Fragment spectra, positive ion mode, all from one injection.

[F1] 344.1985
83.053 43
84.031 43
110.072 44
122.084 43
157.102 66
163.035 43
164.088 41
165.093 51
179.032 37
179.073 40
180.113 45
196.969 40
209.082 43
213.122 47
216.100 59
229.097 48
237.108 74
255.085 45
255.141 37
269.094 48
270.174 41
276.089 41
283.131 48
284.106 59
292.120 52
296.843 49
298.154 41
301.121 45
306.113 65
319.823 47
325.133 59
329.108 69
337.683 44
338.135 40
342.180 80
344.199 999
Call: No confident match or formula. Observed at 3.8 min.

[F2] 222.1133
82.065 195 C5H8N+
94.064 43 C6H8N+
95.049 26
110.060 221 C6H8NO+
113.061 95 C6H9O2+
138.055 387 C7H8NO2+ (loss of C5H8O)
139.059 53
148.113 175 C10H14N+ (loss of C2H2O3)
164.071 43 C9H10NO2+ (loss of C3H6O)
166.051 29
176.105 34
194.118 999 C11H16NO2+ (loss of CO)
195.124 77
204.106 30
222.112 237 precursor
Call: Ion formula C12H16NO3+; adduct and structure open. Observed at 4.9 min.

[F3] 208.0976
79.054 22 C6H7+
106.064 71
108.045 182
134.060 647 C8H8NO+ (loss of C3H6O2)
135.065 29
136.077 37 C8H10NO+ (loss of C3H4O2)
152.071 187 C8H10NO2+ (loss of C3H4O)
180.066 157 C9H10NO3+ (loss of C2H4)
180.102 420 C10H14NO2+ (loss of CO)
181.073 18
181.105 59
208.097 999 precursor
Call: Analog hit: 3-[5-acetyl-4-(carboxymethyl)-1H-pyrrol-3-yl]propanoic acid | CC(=O)c1[nH]cc(CCC(=O)O)c1CC(=O)O | [M+H-H2O]+ | delta -13.9793 | +H2 -O. That gives C11H14NO3+. The formula is firmer than the structure. Observed at 4.2 min.

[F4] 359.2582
81.071 34
105.069 43
121.104 23
127.072 24
133.104 35
145.105 31
147.120 36
159.118 76 C12H15+
169.106 43
171.117 79 C13H15+
173.135 32
185.133 25
187.111 29
197.133 27
199.153 101
213.135 26
213.164 102 C16H21+
214.167 27
226.168 31
227.179 38
231.140 50 C15H19O2+
232.142 38
233.151 25
239.180 60 C18H23+
247.173 26
254.204 63
259.171 30
273.190 35
281.229 67 C21H29+ (loss of C2H6O3)
282.231 34
305.230 30
323.232 72
324.240 40
341.250 999 C23H33O2+ (loss of H2O)
342.250 129
359.260 290 precursor
Call: Ion formula C23H35O3+; adduct and structure open. Observed at 6.1 min.

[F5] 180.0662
79.055 21
105.033 93 C7H5O+ (loss of C2H5NO2)
106.065 47 C7H8N+ (loss of C2H2O3)
108.044 335 C6H6NO+ (loss of C3H4O2)
134.061 173 C8H8NO+ (loss of CH2O2)
148.034 29
152.071 992 C8H10NO2+ (loss of CO)
153.073 81
180.066 999 precursor
Call: Ion formula C9H10NO3+; adduct and structure open. Observed at 3.2 min.

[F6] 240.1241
82.064 170 C5H8N+
94.063 20
95.050 33
110.061 303 C6H8NO+
113.062 46
118.065 22
121.053 22
138.055 499 C7H8NO2+
139.060 32
148.113 187 C10H14N+ (loss of C2H4O4)
149.114 28
164.069 39
166.048 20
176.108 46 C11H14NO+ (loss of CH2O2 + H2O)
178.084 26
194.069 25
194.118 999 C11H16NO2+ (loss of CH2O2)
195.121 119
204.099 21
222.112 293 C12H16NO3+ (loss of H2O)
223.113 30
240.122 46 precursor
Call: Ion formula C12H18NO4+; adduct and structure open. Observed at 4.9 min.

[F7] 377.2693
85.065 21
93.069 23
109.103 39
131.087 28
133.103 44
147.118 27
159.117 53 C12H15+
160.122 22
169.105 39
171.115 81
173.134 41 C13H17+
175.149 46 C13H19+
185.133 43 C14H17+
187.146 32
197.136 24
199.147 59 C15H19+
213.130 44
213.165 39
227.182 28
229.155 21
231.140 77 C15H19O2+
239.183 48
254.205 81
259.170 27
260.176 21
279.215 28
281.230 79
282.228 31
285.195 21
323.236 51 C23H31O+ (loss of 3 H2O)
341.248 999 C23H33O2+ (loss of 2 H2O)
342.252 252
343.262 29
359.260 456 C23H35O3+ (loss of H2O)
360.260 100
377.268 49 precursor
Call: Ion formula C23H37O4+; adduct and structure open. Observed at 6.1 min.

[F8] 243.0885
118.067 7
145.075 8 C9H9N2+ (loss of C3H2N2O2)
170.071 32 C10H8N3+ (loss of C2H3NO2)
171.077 8
172.060 6
172.088 130 C10H10N3+ (loss of C2HNO2)
173.090 14
198.067 91 C11H8N3O+ (loss of CH3NO)
199.070 12
200.084 19
216.078 90 C11H10N3O2+ (loss of HCN)
217.079 16
243.089 999 precursor
Call: Neutral formula C12H10N4O2 ([M+H]+); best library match lumichrome, SMILES Cc1cc2nc3[nH]c(=O)[nH]c(=O)c3nc2cc1C. Observed at 4.5 min.

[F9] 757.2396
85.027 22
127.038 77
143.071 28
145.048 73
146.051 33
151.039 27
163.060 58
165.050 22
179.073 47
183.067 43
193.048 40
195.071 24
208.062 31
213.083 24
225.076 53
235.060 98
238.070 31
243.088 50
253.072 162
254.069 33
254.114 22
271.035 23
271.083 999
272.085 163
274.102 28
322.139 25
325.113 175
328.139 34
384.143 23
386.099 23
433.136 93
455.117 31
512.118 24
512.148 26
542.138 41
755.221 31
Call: No annotation. Observed at 3.1 min.

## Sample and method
Species: Mus musculus
Mass spectrometer: Bruker impact HD (Q-TOF)
Preparation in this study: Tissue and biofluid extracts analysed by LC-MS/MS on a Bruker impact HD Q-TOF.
Sample: material: maternal liver; treatment: poly(I:C) (maternal immune stimulation); time: embryonic day 17.5
Dataset: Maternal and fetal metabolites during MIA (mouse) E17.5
